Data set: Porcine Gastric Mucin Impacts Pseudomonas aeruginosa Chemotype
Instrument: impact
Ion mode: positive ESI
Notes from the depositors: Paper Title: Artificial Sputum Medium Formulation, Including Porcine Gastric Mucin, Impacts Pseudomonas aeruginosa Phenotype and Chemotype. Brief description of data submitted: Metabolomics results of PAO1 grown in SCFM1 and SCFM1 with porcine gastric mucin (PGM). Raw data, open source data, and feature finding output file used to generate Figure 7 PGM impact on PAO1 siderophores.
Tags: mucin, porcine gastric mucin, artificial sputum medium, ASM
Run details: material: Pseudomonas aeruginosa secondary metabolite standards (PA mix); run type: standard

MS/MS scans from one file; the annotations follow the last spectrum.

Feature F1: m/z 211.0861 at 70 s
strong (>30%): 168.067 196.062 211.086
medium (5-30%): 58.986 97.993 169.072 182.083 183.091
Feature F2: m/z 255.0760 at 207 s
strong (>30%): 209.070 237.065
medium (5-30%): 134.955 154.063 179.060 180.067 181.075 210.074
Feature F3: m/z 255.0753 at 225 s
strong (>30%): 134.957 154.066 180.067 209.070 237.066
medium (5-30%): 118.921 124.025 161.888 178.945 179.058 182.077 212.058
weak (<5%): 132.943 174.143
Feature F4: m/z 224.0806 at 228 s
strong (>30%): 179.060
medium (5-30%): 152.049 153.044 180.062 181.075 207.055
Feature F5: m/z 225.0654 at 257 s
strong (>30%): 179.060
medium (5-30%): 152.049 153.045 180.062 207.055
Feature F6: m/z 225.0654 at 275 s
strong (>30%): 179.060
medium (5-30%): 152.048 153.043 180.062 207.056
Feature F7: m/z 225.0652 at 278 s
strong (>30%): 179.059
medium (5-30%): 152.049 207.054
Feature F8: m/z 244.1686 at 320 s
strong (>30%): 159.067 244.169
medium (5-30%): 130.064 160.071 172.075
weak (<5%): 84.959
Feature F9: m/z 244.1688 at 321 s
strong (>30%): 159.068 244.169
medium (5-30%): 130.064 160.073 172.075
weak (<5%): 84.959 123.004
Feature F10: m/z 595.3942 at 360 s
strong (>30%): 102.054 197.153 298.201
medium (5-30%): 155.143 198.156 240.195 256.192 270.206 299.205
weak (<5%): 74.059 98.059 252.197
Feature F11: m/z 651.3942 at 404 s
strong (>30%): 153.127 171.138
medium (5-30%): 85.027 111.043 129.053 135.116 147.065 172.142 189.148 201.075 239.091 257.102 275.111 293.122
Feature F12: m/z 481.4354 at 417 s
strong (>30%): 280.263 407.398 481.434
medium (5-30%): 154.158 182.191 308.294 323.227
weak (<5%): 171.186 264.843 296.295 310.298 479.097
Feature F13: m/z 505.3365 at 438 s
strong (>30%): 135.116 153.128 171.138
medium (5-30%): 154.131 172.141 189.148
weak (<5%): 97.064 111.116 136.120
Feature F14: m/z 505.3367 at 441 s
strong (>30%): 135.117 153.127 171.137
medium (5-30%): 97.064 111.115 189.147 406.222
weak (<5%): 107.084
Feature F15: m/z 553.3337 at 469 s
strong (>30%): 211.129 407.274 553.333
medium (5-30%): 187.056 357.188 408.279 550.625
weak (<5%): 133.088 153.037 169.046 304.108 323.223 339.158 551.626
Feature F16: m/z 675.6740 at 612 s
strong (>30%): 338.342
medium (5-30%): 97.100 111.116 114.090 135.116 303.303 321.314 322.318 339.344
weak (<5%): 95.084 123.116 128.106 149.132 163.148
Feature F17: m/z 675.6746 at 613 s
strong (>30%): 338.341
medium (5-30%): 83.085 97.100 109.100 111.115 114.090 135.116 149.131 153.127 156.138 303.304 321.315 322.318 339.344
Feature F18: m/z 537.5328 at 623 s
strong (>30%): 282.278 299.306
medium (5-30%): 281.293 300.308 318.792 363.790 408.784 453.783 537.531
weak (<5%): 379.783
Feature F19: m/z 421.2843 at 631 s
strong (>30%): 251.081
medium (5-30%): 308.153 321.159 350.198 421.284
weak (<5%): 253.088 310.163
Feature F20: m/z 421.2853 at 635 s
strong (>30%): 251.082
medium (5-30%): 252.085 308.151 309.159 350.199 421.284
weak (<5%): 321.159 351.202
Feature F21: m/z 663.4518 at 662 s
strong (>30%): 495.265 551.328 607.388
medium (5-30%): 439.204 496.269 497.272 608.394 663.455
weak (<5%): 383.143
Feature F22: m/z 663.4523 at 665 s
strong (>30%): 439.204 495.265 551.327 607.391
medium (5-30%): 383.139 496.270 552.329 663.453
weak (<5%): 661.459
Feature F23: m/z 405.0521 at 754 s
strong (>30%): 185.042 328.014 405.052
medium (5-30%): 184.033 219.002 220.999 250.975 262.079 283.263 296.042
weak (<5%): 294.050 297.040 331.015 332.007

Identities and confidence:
F1 (211.0861): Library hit: Pyocyanin; C13H10N2O; [M+H]+; Cn1c2cccc(=O)c-2nc2ccccc21. (Organoheterocyclic compounds / Diazanaphthalenes).
Fragment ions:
168.067 = C11H8N2+•
183.091 = C12H11N2+ loss of CO
196.062 = C12H8N2O+•
211.086 = C13H11N2O+ precursor
F2 (255.0760): Likely formula C14H10N2O3 ([M+H]+, ion C14H11N2O3+).
Fragment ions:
179.060 = C12H7N2+ loss of C2H4O3
181.075 = C12H9N2+ loss of C2H2O3
209.070 = C13H9N2O+ loss of CH2O2
237.065 = C14H9N2O2+ loss of H2O
F3 (255.0753): Likely formula C14H10N2O3 ([M+H]+, ion C14H11N2O3+).
Fragment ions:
180.067 = C12H8N2+•
209.070 = C13H9N2O+ loss of CH2O2
212.058 = C12H8N2O2+•
237.066 = C14H9N2O2+ loss of H2O
F4 (224.0806): C13H9N3O, [M+H]+: phenazine-1-carboxamide or an isomer (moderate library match). NC(=O)c1cccc2nc3ccccc3nc12. Class: Organoheterocyclic compounds > Diazanaphthalenes.
Fragment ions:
152.049 = C11H6N+ loss of C2H4N2O
179.060 = C12H7N2+ loss of CH3NO
207.055 = C13H7N2O+ loss of NH3
F5 (225.0654): Putatively phenazine-1-carboxylic acid (C13H8N2O2, [M+H]+): O=C(O)c1cccc2nc3ccccc3nc12. Class: Organoheterocyclic compounds / Diazanaphthalenes.
Fragment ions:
152.049 = C11H6N+ loss of C2H3NO2
179.060 = C12H7N2+ loss of CH2O2
207.055 = C13H7N2O+ loss of H2O
F6 (225.0654): Putatively phenazine-1-carboxylic acid (C13H8N2O2, [M+H]+): O=C(O)c1cccc2nc3ccccc3nc12. Compound class: Organoheterocyclic compounds > Diazanaphthalenes.
Fragment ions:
152.048 = C11H6N+ loss of C2H3NO2
179.060 = C12H7N2+ loss of CH2O2
207.056 = C13H7N2O+ loss of H2O
F7 (225.0652): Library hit: phenazine-1-carboxylic acid; C13H8N2O2; [M+H]+; O=C(O)c1cccc2nc3ccccc3nc12. Compound class: Diazanaphthalenes.
Fragment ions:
152.049 = C11H6N+ loss of C2H3NO2
179.059 = C12H7N2+ loss of CH2O2
207.054 = C13H7N2O+ loss of H2O
F8 (244.1686): HHQ, CCCCCCCc1cc(=O)c2ccccc2[nH]1; C16H21NO, [M+H]+. No standard was run. Class: Quinolines and derivatives.
Fragment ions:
130.064 = C9H8N+
159.067 = C10H9NO+•
172.075 = C11H10NO+ (*CCc1cc(=O)c2ccccc2[nH]1)
244.169 = C16H22NO+ precursor
Chance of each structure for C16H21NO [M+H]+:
HHQ, CCCCCCCc1cc(=O)c2ccccc2[nH]1, p=0.98
something else, p=0.02
F9 (244.1688): HHQ, CCCCCCCc1cc(=O)c2ccccc2[nH]1; C16H21NO, [M+H]+. No standard was run. Class: Quinolines and derivatives.
Fragment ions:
130.064 = C9H8N+
159.068 = C10H9NO+•
172.075 = C11H10NO+ (*CCc1cc(=O)c2ccccc2[nH]1)
244.169 = C16H22NO+ precursor
Chance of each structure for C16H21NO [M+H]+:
HHQ, CCCCCCCc1cc(=O)c2ccccc2[nH]1, p=0.99
something else, p=0.01
F10 (595.3942): Composition C32H55N2O8+; not identified further. Class: Carboxylic acids and derivatives.
Fragment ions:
74.059 = C3H8NO+
102.054 = C4H8NO2+
155.143 = C10H19O+
197.153 = C12H21O2+
240.195 = C14H26NO2+
270.206 = C15H28NO3+
298.201 = C16H28NO4+
F11 (651.3942): Likely formula C32H58O13 ([M+H]+, ion C32H59O13+). Class: Fatty Acyls.
Fragment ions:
111.043 = C6H7O2+
135.116 = C10H15+
147.065 = C6H11O4+
153.127 = C10H17O+
171.138 = C10H19O2+
189.148 = C10H21O3+
201.075 = C9H13O5+
239.091 = C12H15O5+
257.102 = C12H17O6+
275.111 = C12H19O7+
293.122 = C12H21O8+
Chance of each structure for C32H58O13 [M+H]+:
Rha-Rha-C10-C10, CCCCCCCC(CC(=O)O)OC(=O)CC(CCCCCCC)OC1OC(C)C(O)C(O)C1OC1OC(C)C(O)C(O)C1O, p=0.49
CCCCCCCC(CC(=O)O)OC(=O)CC(CCCCCCC)OC1OC(C)C(O)C(OC2OC(C)C(O)C(O)C2O)C1O, p=0.08
something else, p=0.43
F12 (481.4354): C29H57N2O3+ fits the precursor and fragments; [M+H]+ of C29H56N2O3. Structure not assigned.
Fragment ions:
154.158 = C10H20N+
182.191 = C12H24N+
280.263 = C18H34NO+
308.294 = C20H38NO+
407.398 = C26H51N2O+ loss of C3H6O2
481.434 = C29H57N2O3+ precursor
F13 (505.3365): Level 2: Rha-C10-C10 | C26H48O9 | [M+H]+ | CCCCCCCC(CC(=O)O)OC(=O)CC(CCCCCCC)OC1OC(C)C(O)C(O)C1O A positional isomer or stereoisomer could give the same spectrum. (Fatty Acyls).
Fragment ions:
97.064 = C6H9O+
111.116 = C8H15+
135.116 = C10H15+
153.128 = C10H17O+
171.138 = C10H19O2+
189.148 = C10H21O3+
F14 (505.3367): C26H48O9, seen as [M+H]+. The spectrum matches Rha-C10-C10, CCCCCCCC(CC(=O)O)OC(=O)CC(CCCCCCC)OC1OC(C)C(O)C(O)C1O (MSI level 2). Isomers are not excluded. Class: Lipids and lipid-like molecules / Fatty Acyls.
Fragment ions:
97.064 = C6H9O+
107.084 = C8H11+
135.117 = C10H15+
153.127 = C10H17O+
171.137 = C10H19O2+
189.147 = C10H21O3+
F15 (553.3337): Likely formula C28H50O9 ([M+Na]+, ion C28H50NaO9+). Class: Fatty Acyls.
Fragment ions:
169.046 = C6H10NaO4+
211.129 = C10H20NaO3+
357.188 = C16H30NaO7+
407.274 = C22H40NaO5+
553.333 = C28H50NaO9+ precursor
Chance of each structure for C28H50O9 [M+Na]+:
CCCCCCC=CCC(CC(=O)OC(CCCCCCC)CC(=O)O)OC1OC(C)C(O)C(O)C1O, p=0.12
CCCCCCCC=CC(CC(=O)O)OC(=O)CC(CCCCCCC)OC1OC(C)C(O)C(O)C1O (in silico), p=0.11
something else, p=0.77
F16 (675.6740): Composition C44H87N2O2+; not identified further. Class: Fatty Acyls.
Fragment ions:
95.084 = C7H11+
97.100 = C7H13+
111.116 = C8H15+
114.090 = C6H12NO+
128.106 = C7H14NO+
135.116 = C10H15+
149.132 = C11H17+
163.148 = C12H19+
303.303 = C22H39+
321.314 = C22H41O+
338.342 = C22H44NO+
F17 (675.6746): Composition C44H87N2O2+; not identified further. Class: Fatty Acyls.
Fragment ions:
83.085 = C6H11+
109.100 = C8H13+
114.090 = C6H12NO+
135.116 = C10H15+
153.127 = C10H17O+
156.138 = C9H18NO+
303.304 = C22H39+
321.315 = C22H41O+
338.341 = C22H44NO+
F18 (537.5328): Likely formula C34H68N2O2 ([M+H]+, ion C34H69N2O2+). Class: Fatty Acyls.
Fragment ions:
282.278 = C18H36NO+
299.306 = C18H39N2O+
537.531 = C34H69N2O2+ precursor
Chance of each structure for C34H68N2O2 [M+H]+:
N-[2-(hexadecanoylamino)ethyl]hexadecanamide, CCCCCCCCCCCCCCCC(=O)NCCNC(=O)CCCCCCCCCCCCCCC, p=0.36
something else, p=0.64
F19 (421.2843): Likely formula C27H36N2O2 ([M+H]+, ion C27H37N2O2+). Class: Anthracenes.
Fragment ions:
251.081 = C15H11N2O2+
321.159 = C20H21N2O2+
350.198 = C22H26N2O2+•
421.284 = C27H37N2O2+ precursor
Chance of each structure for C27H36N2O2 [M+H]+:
1-(2-ethylhexylamino)-4-(pentylamino)anthracene-9,10-dione, CCCCCNc1ccc(NCC(CC)CCCC)c2c1C(=O)c1ccccc1C2=O, p=0.10
CCCCCCCCNc1ccc(NCCCCC)c2c1C(=O)c1ccccc1C2=O (in silico), p=0.09
CCCCC(CC)CNc1ccc(NCCC(C)C)c2c1C(=O)c1ccccc1C2=O, p=0.09
something else, p=0.72
F20 (421.2853): Likely formula C27H36N2O2 ([M+H]+, ion C27H37N2O2+). Class: Anthracenes.
Fragment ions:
251.082 = C15H11N2O2+
309.159 = C19H21N2O2+
350.199 = C22H26N2O2+•
421.284 = C27H37N2O2+ precursor
Chance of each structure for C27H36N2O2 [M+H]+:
1-(2-ethylhexylamino)-4-(pentylamino)anthracene-9,10-dione, CCCCCNc1ccc(NCC(CC)CCCC)c2c1C(=O)c1ccccc1C2=O, p=0.10
CCCCCCCCNc1ccc(NCCCCC)c2c1C(=O)c1ccccc1C2=O (in silico), p=0.09
CCCCC(CC)CNc1ccc(NCCC(C)C)c2c1C(=O)c1ccccc1C2=O, p=0.09
something else, p=0.72
F21 (663.4518): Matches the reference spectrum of Tris(2,4-di-tert-butylphenyl)phosphate. Formula C42H63O4P, ion [M+H]+, structure CC(C)(C)c1ccc(OP(=O)(Oc2ccc(C(C)(C)C)cc2C(C)(C)C)Oc2ccc(C(C)(C)C)cc2C(C)(C)C)c(C(C)(C)C)c1. (Organic phosphoric acids and derivatives).
Fragment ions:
439.204 = C26H32O4P+
495.265 = C30H40O4P+
551.328 = C34H48O4P+
607.388 = C38H56O4P+ loss of C4H8
663.455 = C42H64O4P+ precursor
F22 (663.4523): Putatively Tris(2,4-di-tert-butylphenyl)phosphate (C42H63O4P, [M+H]+): c1(C(C)(C)C)ccc(OP(=O)(Oc2ccc(C(C)(C)C)cc2C(C)(C)C)Oc2ccc(C(C)(C)C)cc2C(C)(C)C)c(C(C)(C)C)c1. Compound class: Organic acids and derivatives / Organic phosphoric acids and derivatives.
Fragment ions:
383.139 = C22H24O4P+
439.204 = C26H32O4P+
495.265 = C30H40O4P+
551.327 = C34H48O4P+
607.391 = C38H56O4P+ loss of C4H8
663.453 = C42H64O4P+ precursor
F23 (405.0521): Likely formula C24H18ClS2 ([M]+, ion C24H18ClS2+). Class: Thioethers.
Fragment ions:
184.033 = C12H8S+•
185.042 = C12H9S+
219.002 = C12H8ClS+
250.975 = C12H8ClS2+
328.014 = C18H13ClS2+•
405.052 = C24H18ClS2+ precursor
Chance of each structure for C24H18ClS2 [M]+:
Clc1ccc(Sc2ccc([S+](c3ccccc3)c3ccccc3)cc2)cc1 (in silico), p=0.15
(4-chlorophenyl)-phenyl-(4-phenylsulfanylphenyl)sulfanium, Clc1ccc([S+](c2ccccc2)c2ccc(Sc3ccccc3)cc2)cc1, p=0.06
something else, p=0.79
